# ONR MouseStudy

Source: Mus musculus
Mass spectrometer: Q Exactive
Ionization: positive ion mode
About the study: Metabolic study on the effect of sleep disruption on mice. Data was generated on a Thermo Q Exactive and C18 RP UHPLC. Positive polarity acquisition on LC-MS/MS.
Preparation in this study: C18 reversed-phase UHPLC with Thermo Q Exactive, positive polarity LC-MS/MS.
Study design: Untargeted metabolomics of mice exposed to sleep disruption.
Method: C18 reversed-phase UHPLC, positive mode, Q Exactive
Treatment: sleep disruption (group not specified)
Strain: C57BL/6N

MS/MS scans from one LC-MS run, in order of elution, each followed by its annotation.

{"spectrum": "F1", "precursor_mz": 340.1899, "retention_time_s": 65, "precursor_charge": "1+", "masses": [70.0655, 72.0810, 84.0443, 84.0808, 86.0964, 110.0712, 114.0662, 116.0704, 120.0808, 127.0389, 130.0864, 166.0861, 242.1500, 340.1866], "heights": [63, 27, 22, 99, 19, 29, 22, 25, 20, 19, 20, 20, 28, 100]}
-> Unassigned.

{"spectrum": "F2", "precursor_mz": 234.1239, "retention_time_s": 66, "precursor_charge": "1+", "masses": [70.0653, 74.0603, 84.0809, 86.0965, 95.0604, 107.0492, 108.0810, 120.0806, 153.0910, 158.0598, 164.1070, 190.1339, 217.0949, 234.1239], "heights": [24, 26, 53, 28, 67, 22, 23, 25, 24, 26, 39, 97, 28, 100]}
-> C12H16N3O2+; most likely C12H15N3O2 as [M+H]+. No structure assigned.
Ranked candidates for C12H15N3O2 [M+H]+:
0.44 Cc1ccc(C)n1C(Cc1cnc[nH]1)C(=O)O
0.56 something else
Peak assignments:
70.0653 = C4H8N+
74.0603 = C3H8NO+
84.0809 = C5H10N+
86.0965 = C5H12N+
95.0604 = C5H7N2+
107.0492 = C7H7O+
108.0810 = C7H10N+
120.0806 = C8H10N+
153.0910 = C9H13O2+
158.0598 = C10H8NO+
164.1070 = C10H14NO+
190.1339 = C11H16N3+
234.1239 = precursor

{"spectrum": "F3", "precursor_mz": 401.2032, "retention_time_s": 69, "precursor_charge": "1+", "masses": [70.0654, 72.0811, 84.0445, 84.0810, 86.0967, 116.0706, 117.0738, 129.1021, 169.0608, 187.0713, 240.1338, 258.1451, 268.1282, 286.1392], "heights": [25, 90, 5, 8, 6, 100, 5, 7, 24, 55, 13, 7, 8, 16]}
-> C17H29N4O7+; most likely C17H28N4O7 as [M+H]+. No structure assigned.
Ranked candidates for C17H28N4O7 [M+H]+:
0.16 CC(C)C(NC(=O)CNC(=O)C(N)CCC(=O)O)C(=O)N1CCCC1C(=O)O (in silico)
0.84 something else
Peak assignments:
70.0654 = C4H8N+
72.0811 = C4H10N+
84.0445 = C4H6NO+
84.0810 = C5H10N+
86.0967 = C5H12N+
116.0706 = C5H10NO2+
129.1021 = C6H13N2O+
169.0608 = C7H9N2O3+
187.0713 = C7H11N2O4+
240.1338 = C11H18N3O3+
258.1451 = C11H20N3O4+
268.1282 = C12H18N3O4+
286.1392 = C12H20N3O5+

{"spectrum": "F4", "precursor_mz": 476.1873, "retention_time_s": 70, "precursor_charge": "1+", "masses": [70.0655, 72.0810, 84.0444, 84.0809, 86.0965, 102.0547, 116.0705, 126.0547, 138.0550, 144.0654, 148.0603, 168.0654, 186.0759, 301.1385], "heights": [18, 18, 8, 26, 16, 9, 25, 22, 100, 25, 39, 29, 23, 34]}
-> C19H29N3O11, [M+H]+: (anNAM)-Ae or an isomer (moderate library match). CC(=O)NC1C2OCC(O2)C(O)C1OC(C)C(=O)NC(C)C(=O)NC(CCC(=O)O)C(=O)O.
Peak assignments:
84.0809 = C5H10N+
102.0547 = C4H8NO2+
116.0705 = C5H10NO2+
126.0547 = C6H8NO2+
138.0550 = C7H8NO2+
144.0654 = C6H10NO3+
148.0603 = C5H10NO4+
168.0654 = C8H10NO3+
186.0759 = C8H12NO4+
301.1385 = C13H21N2O6+

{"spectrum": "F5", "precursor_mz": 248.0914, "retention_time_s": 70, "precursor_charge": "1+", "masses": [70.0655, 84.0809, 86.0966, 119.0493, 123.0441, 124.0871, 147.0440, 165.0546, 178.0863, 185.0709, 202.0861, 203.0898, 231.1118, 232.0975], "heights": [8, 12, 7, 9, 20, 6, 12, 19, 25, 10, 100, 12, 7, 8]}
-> Ion formula C13H14NO4+; adduct and structure open.
Peak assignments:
70.0655 = C4H8N+
84.0809 = C5H10N+
119.0493 = C8H7O+
123.0441 = C7H7O2+
147.0440 = C9H7O2+
165.0546 = C9H9O3+
178.0863 = C10H12NO2+
202.0861 = C12H12NO2+

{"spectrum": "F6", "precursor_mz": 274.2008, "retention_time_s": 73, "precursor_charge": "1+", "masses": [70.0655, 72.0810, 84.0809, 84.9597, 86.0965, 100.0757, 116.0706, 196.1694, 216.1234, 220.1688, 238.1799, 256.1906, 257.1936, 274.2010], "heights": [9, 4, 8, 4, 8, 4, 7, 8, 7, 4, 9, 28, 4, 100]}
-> C14H28NO4+; most likely C14H27NO4 as [M+H]+. No structure assigned.
Peak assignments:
70.0655 = C4H8N+
72.0810 = C4H10N+
84.0809 = C5H10N+
86.0965 = C5H12N+
100.0757 = C5H10NO+
116.0706 = C5H10NO2+
196.1694 = C12H22NO+
216.1234 = C10H18NO4+
220.1688 = C14H22NO+
238.1799 = C14H24NO2+
256.1906 = C14H26NO3+
274.2010 = precursor

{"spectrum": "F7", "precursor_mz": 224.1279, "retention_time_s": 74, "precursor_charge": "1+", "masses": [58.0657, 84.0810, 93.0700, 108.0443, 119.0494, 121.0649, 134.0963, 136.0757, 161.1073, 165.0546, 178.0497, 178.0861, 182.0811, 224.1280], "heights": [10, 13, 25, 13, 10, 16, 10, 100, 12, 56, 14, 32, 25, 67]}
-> Ion formula C12H18NO3+; adduct and structure open.
Peak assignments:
58.0657 = C3H8N+
84.0810 = C5H10N+
93.0700 = C7H9+
108.0443 = C6H6NO+
119.0494 = C8H7O+
121.0649 = C8H9O+
134.0963 = C9H12N+
136.0757 = C8H10NO+
165.0546 = C9H9O3+
178.0861 = C10H12NO2+
182.0811 = C9H12NO3+
224.1280 = precursor

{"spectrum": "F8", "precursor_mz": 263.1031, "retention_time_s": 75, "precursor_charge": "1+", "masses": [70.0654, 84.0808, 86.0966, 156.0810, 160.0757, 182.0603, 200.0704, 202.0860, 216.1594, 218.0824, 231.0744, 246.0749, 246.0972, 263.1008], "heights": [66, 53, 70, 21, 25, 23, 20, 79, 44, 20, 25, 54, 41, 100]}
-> C13H15N2O4+; most likely C13H14N2O4 as [M+H]+. No structure assigned.
Peak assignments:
70.0654 = C4H8N+
84.0808 = C5H10N+
156.0810 = C11H10N+
160.0757 = C10H10NO+
182.0603 = C12H8NO+
200.0704 = C12H10NO2+
202.0860 = C12H12NO2+
218.0824 = C12H12NO3+
246.0749 = C13H12NO4+
263.1008 = precursor

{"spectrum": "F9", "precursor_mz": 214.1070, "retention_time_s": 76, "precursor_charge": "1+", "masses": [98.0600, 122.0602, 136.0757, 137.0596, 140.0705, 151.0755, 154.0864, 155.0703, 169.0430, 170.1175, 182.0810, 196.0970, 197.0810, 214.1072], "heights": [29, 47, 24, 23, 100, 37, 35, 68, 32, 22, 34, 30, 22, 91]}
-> Ion formula C10H16NO4+; adduct and structure open.
Ranked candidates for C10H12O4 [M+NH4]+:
0.11 Cantharidin, CC12C(=O)OC(=O)C1(C)C1CCC2O1
0.89 something else
Peak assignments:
98.0600 = C5H8NO+
122.0602 = C7H8NO+
136.0757 = C8H10NO+
137.0596 = C8H9O2+
140.0705 = C7H10NO2+
151.0755 = C9H11O2+
154.0864 = C8H12NO2+
155.0703 = C8H11O3+
170.1175 = C9H16NO2+
182.0810 = C9H12NO3+
196.0970 = C10H14NO3+
197.0810 = C10H13O4+
214.1072 = precursor

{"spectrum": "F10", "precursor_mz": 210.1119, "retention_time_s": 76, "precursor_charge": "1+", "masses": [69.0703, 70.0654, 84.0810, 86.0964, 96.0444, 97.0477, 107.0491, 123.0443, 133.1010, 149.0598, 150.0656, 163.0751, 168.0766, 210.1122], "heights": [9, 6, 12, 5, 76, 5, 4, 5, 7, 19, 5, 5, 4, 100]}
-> Ion formula C11H16NO3+; adduct and structure open.
Peak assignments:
69.0703 = C5H9+
70.0654 = C4H8N+
84.0810 = C5H10N+
86.0964 = C5H12N+
96.0444 = C5H6NO+
107.0491 = C7H7O+
123.0443 = C7H7O2+
149.0598 = C9H9O2+
163.0751 = C10H11O2+
210.1122 = precursor

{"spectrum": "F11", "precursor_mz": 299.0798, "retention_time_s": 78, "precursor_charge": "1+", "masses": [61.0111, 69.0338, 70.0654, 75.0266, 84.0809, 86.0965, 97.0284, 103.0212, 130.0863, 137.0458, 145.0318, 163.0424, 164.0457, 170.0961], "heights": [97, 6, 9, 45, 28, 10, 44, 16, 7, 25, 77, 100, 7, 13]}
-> Level 3: C11H14N4O4S | [M+H]+ | 5'-Methylthioinosine or isomer | C1(CSC)OC(n2cnc3c(=O)nc[nH]c32)C(O)C1O.
Peak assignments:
61.0111 = C2H5S+
69.0338 = C4H5O+
75.0266 = C3H7S+
97.0284 = C5H5O2+
103.0212 = C4H7OS+
137.0458 = C5H5N4O+
145.0318 = C6H9O2S+
163.0424 = C6H11O3S+

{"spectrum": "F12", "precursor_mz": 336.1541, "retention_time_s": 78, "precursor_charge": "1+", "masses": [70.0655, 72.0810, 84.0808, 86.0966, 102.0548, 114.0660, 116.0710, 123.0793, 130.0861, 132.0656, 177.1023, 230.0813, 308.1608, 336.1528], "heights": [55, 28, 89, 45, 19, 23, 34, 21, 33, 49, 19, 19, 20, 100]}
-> C16H22N3O5+; most likely C16H21N3O5 as [M+H]+. No structure assigned. Class: Carboxylic acids and derivatives.
Ranked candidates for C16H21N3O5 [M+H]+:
0.07 NCC(=O)NC(Cc1ccccc1)C(=O)N1CC(O)CC1C(=O)O (in silico)
0.05 NC(Cc1ccccc1)C(=O)NCC(=O)N1CC(O)CC1C(=O)O (in silico)
0.88 something else
Peak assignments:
70.0655 = C4H8N+
72.0810 = C4H10N+
84.0808 = C5H10N+
86.0966 = C5H12N+
102.0548 = C4H8NO2+
114.0660 = C4H8N3O+
116.0710 = C5H10NO2+
130.0861 = C6H12NO2+
132.0656 = C5H10NO3+
177.1023 = C10H13N2O+
230.0813 = C13H12NO3+
308.1608 = C15H22N3O4+
336.1528 = precursor

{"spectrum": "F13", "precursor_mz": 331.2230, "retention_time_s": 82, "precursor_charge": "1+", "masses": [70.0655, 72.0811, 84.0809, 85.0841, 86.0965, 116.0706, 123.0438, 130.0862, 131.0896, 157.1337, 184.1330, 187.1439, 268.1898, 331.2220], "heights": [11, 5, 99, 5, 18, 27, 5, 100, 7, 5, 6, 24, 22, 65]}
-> C16H31N2O5+; most likely C16H30N2O5 as [M+H]+. No structure assigned.
Ranked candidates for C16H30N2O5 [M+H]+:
0.12 NC(CCCCNC(=O)CCCCCCCCC(=O)O)C(=O)O (in silico)
0.07 NCCCCC(NC(=O)CCCCCCCCC(=O)O)C(=O)O (in silico)
0.81 something else
Peak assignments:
70.0655 = C4H8N+
72.0811 = C4H10N+
84.0809 = C5H10N+
86.0965 = C5H12N+
116.0706 = C5H10NO2+
123.0438 = C7H7O2+
130.0862 = C6H12NO2+
157.1337 = C8H17N2O+
184.1330 = C10H18NO2+
187.1439 = C9H19N2O2+
268.1898 = C15H26NO3+
331.2220 = precursor

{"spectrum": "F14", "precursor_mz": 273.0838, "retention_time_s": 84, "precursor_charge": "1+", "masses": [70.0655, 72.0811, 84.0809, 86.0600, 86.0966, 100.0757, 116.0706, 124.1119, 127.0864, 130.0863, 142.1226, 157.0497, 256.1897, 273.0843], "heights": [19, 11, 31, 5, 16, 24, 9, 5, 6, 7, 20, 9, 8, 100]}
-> Ion formula C12H14N2NaO4+; adduct and structure open. Another ion of the same compound would help confirm this.
Peak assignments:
70.0655 = C4H8N+
72.0811 = C4H10N+
84.0809 = C5H10N+
86.0600 = C4H8NO+
100.0757 = C5H10NO+
116.0706 = C5H10NO2+
127.0864 = C6H11N2O+
130.0863 = C6H12NO2+
157.0497 = C7H9O4+
273.0843 = precursor

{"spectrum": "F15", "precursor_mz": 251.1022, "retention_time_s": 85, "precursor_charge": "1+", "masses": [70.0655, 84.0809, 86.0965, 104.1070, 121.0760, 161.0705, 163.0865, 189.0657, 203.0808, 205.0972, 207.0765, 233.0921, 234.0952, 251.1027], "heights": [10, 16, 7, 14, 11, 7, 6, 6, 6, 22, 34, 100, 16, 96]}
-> Ion formula C12H15N2O4+; adduct and structure open.
Peak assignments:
70.0655 = C4H8N+
84.0809 = C5H10N+
121.0760 = C7H9N2+
161.0705 = C9H9N2O+
163.0865 = C9H11N2O+
189.0657 = C10H9N2O2+
203.0808 = C11H11N2O2+
205.0972 = C11H13N2O2+
207.0765 = C10H11N2O3+
233.0921 = C12H13N2O3+
251.1027 = precursor

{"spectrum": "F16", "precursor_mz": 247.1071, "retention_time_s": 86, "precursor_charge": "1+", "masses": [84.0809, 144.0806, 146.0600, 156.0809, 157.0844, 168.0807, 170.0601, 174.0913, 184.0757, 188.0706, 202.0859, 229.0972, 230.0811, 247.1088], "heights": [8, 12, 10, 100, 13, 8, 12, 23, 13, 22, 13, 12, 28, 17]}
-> C13H15N2O3+; most likely C13H14N2O3 as [M+H]+. No structure assigned.
Ranked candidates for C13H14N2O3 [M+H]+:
0.43 O=C(O)C1Cc2c([nH]c3ccccc23)C(CO)N1
0.04 2-amino-5-(1H-indol-3-yl)-4-oxopentanoic acid, NC(CC(=O)Cc1c[nH]c2ccccc12)C(=O)O
0.53 something else
Peak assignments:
84.0809 = C5H10N+
144.0806 = C10H10N+
146.0600 = C9H8NO+
156.0809 = C11H10N+
168.0807 = C12H10N+
170.0601 = C11H8NO+
174.0913 = C11H12NO+
184.0757 = C12H10NO+
188.0706 = C11H10NO2+
202.0859 = C12H12NO2+
229.0972 = C13H13N2O2+
230.0811 = C13H12NO3+
247.1088 = precursor

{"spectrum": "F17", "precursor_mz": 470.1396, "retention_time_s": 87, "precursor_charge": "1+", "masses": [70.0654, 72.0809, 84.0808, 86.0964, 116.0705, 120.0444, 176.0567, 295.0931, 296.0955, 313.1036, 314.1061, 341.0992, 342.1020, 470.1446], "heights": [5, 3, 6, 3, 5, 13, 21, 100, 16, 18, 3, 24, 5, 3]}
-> C20H20N7O7+; most likely C20H19N7O7 as [M+H]+. No structure assigned. Class: Carboxylic acids and derivatives.
Ranked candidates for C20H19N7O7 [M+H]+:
0.45 N=c1nc(O)c2nc(CN(C=O)c3ccc(C(=O)NC(CCC(=O)O)C(=O)O)cc3)cnc2[nH]1
0.55 something else
Peak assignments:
70.0654 = C4H8N+
84.0808 = C5H10N+
116.0705 = C5H10NO2+
120.0444 = C7H6NO+
341.0992 = C15H13N6O4+
470.1446 = precursor

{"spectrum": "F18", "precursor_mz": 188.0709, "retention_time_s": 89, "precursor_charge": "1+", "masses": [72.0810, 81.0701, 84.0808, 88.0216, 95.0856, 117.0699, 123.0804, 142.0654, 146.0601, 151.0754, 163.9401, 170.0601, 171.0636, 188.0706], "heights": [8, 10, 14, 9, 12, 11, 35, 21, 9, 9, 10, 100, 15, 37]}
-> Ion formula C11H10NO2+; adduct and structure open. Possibly formed in the source.
Peak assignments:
117.0699 = C9H9+
142.0654 = C10H8N+
146.0601 = C9H8NO+
170.0601 = C11H8NO+
188.0706 = precursor

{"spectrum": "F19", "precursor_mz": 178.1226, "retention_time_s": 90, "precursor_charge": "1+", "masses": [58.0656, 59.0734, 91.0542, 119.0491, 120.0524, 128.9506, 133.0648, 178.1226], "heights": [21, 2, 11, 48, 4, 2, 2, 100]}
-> Ion formula C11H16NO+; adduct and structure open. Class: Benzene and substituted derivatives.
Ranked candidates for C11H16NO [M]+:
0.34 (3-formylphenyl)methyl-trimethylazanium, C[N+](C)(C)Cc1cccc(C=O)c1
0.27 (2-formylphenyl)methyl-trimethylazanium, C[N+](C)(C)Cc1ccccc1C=O
0.16 trimethyl(phenacyl)azanium, C[N+](C)(C)CC(=O)c1ccccc1
0.04 (4-formylphenyl)methyl-trimethylazanium, C[N+](C)(C)Cc1ccc(C=O)cc1
0.19 something else
Peak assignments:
58.0656 = C3H8N+
91.0542 = C7H7+
119.0491 = C8H7O+
178.1226 = precursor

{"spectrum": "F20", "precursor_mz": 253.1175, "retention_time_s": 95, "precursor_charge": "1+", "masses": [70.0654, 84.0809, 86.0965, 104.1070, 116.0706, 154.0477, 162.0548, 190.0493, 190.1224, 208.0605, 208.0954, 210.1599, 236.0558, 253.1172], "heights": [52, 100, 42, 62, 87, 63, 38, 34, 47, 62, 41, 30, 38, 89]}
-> Ion formula C12H17N2O4+; adduct and structure open.
Peak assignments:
70.0654 = C4H8N+
84.0809 = C5H10N+
86.0965 = C5H12N+
116.0706 = C5H10NO2+
162.0548 = C9H8NO2+
190.0493 = C10H8NO3+
208.0605 = C10H10NO4+
208.0954 = C11H14NO3+
253.1172 = precursor

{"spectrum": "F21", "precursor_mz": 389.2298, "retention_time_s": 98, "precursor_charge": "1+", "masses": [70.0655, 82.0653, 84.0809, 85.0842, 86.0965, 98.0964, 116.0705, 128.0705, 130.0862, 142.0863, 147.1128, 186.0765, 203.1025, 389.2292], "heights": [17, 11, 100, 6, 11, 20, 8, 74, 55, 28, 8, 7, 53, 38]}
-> C18H33N2O7+; most likely C18H32N2O7 as [M+H]+. No structure assigned. Class: Carboxylic acids and derivatives.
Peak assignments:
70.0655 = C4H8N+
82.0653 = C5H8N+
84.0809 = C5H10N+
86.0965 = C5H12N+
98.0964 = C6H12N+
116.0705 = C5H10NO2+
128.0705 = C6H10NO2+
130.0862 = C6H12NO2+
142.0863 = C7H12NO2+
147.1128 = C6H15N2O2+
186.0765 = C8H12NO4+
203.1025 = C8H15N2O4+
389.2292 = precursor

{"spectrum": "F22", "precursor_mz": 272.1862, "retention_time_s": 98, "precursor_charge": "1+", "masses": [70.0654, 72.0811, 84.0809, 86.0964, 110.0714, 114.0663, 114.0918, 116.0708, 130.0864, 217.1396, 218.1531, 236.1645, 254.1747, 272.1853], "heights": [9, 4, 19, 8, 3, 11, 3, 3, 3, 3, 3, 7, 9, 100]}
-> Ion formula C14H26NO4+; adduct and structure open.
Peak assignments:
70.0654 = C4H8N+
72.0811 = C4H10N+
84.0809 = C5H10N+
86.0964 = C5H12N+
114.0918 = C6H12NO+
130.0864 = C6H12NO2+
218.1531 = C14H20NO+
236.1645 = C14H22NO2+
254.1747 = C14H24NO3+
272.1853 = precursor

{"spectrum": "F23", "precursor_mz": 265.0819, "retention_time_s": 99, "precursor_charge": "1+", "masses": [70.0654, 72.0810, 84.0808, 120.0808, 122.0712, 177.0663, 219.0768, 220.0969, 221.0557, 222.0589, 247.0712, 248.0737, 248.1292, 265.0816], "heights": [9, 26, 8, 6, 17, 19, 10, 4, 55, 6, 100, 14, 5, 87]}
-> Ion formula C12H13N2O5+; adduct and structure open.
Peak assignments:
70.0654 = C4H8N+
120.0808 = C8H10N+
177.0663 = C9H9N2O2+
219.0768 = C11H11N2O3+
221.0557 = C10H9N2O4+
247.0712 = C12H11N2O4+
265.0816 = precursor

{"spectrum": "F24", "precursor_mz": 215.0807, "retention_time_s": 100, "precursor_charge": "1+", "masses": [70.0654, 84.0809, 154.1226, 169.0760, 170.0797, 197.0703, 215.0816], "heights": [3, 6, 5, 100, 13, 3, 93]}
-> C12H11N2O2+; most likely C12H10N2O2 as [M+H]+. No structure assigned.
Ranked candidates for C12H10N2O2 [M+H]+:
0.48 4,9-dihydro-3H-pyrido[3,4-b]indole-3-carboxylic acid, O=C(O)C1Cc2c([nH]c3ccccc23)C=N1
0.52 something else
Peak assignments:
169.0760 = C11H9N2+
215.0816 = precursor

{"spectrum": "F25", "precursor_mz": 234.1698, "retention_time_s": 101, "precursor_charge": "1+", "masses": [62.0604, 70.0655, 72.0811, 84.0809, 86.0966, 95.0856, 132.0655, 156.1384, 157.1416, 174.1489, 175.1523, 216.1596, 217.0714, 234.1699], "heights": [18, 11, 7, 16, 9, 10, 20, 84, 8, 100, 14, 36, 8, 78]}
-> C11H24NO4+; most likely C11H23NO4 as [M+H]+. No structure assigned.
Ranked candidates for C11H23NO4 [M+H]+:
0.11 CCCCCC(O)C(CC(=O)O)NCCO (in silico)
0.89 something else
Peak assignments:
62.0604 = C2H8NO+
70.0655 = C4H8N+
72.0811 = C4H10N+
84.0809 = C5H10N+
86.0966 = C5H12N+
95.0856 = C7H11+
132.0655 = C5H10NO3+
156.1384 = C9H18NO+
174.1489 = C9H20NO2+
216.1596 = C11H22NO3+
234.1699 = precursor

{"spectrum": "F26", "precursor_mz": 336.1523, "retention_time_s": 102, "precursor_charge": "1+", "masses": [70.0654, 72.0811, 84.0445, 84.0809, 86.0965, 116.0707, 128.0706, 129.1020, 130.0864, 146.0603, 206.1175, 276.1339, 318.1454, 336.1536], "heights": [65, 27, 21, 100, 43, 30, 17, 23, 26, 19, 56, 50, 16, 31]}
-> Ion formula C16H22N3O5+; adduct and structure open.
Peak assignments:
70.0654 = C4H8N+
72.0811 = C4H10N+
84.0445 = C4H6NO+
84.0809 = C5H10N+
86.0965 = C5H12N+
116.0707 = C5H10NO2+
128.0706 = C6H10NO2+
129.1020 = C6H13N2O+
130.0864 = C6H12NO2+
146.0603 = C9H8NO+
206.1175 = C12H16NO2+
276.1339 = C14H18N3O3+
318.1454 = C16H20N3O4+
336.1536 = precursor

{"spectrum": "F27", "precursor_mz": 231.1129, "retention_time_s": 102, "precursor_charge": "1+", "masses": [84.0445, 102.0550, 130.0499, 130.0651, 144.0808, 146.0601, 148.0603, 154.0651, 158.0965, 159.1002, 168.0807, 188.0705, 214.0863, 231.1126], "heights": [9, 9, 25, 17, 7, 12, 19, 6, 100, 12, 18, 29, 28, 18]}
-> Formula C13H14N2O2, ion [M+H]+. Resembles Tetrahydroharman-3-carboxylic acid (CC1NC(C(=O)O)Cc2c1[nH]c1ccccc21) but not peak for peak; possibly an isomer.
Peak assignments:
102.0550 = C4H8NO2+
130.0651 = C9H8N+
144.0808 = C10H10N+
146.0601 = C9H8NO+
154.0651 = C11H8N+
158.0965 = C11H12N+
168.0807 = C12H10N+
188.0705 = C11H10NO2+
214.0863 = C13H12NO2+
231.1126 = precursor

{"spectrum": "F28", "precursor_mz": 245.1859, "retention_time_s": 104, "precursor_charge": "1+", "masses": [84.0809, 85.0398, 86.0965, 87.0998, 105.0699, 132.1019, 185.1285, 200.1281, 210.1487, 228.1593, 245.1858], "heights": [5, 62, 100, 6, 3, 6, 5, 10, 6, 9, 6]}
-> C12H25N2O3+; most likely C12H24N2O3 as [M+H]+. No structure assigned.
Ranked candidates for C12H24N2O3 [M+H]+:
0.07 H-Leu-Ile-OH, CCC(C)C(NC(=O)C(N)CC(C)C)C(=O)O
0.05 Leucylleucine, CC(C)CC(N)C(=O)NC(CC(C)C)C(=O)O
0.88 something else
Peak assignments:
84.0809 = C5H10N+
85.0398 = C3H5N2O+
86.0965 = C5H12N+
132.1019 = C6H14NO2+
185.1285 = C9H17N2O2+
200.1281 = C10H18NO3+
210.1487 = C12H20NO2+
228.1593 = C12H22NO3+
245.1858 = precursor

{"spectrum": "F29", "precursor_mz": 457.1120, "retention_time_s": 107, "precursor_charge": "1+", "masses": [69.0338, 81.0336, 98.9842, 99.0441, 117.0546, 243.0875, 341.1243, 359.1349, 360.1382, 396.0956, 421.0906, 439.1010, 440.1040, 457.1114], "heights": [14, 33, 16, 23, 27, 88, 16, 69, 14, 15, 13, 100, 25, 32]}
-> [M+H]+ of flavin mononucleotide (C17H21N4O9P); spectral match. Cc1cc2nc3c(=O)[nH]c(=O)nc-3n(CC(O)C(O)C(O)COP(=O)(O)O)c2cc1C.
Peak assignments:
69.0338 = C4H5O+
81.0336 = C5H5O+
99.0441 = C5H7O2+
117.0546 = C5H9O3+
359.1349 = C17H19N4O5+
396.0956 = C16H19N3O7P+
421.0906 = C17H18N4O7P+
439.1010 = C17H20N4O8P+
457.1114 = precursor

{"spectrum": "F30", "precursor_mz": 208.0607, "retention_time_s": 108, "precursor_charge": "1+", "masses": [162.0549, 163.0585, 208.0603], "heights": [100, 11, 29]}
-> C10H10NO4+; most likely C10H9NO4 as [M+H]+. No structure assigned.
Peak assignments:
162.0549 = C9H8NO2+
208.0603 = precursor
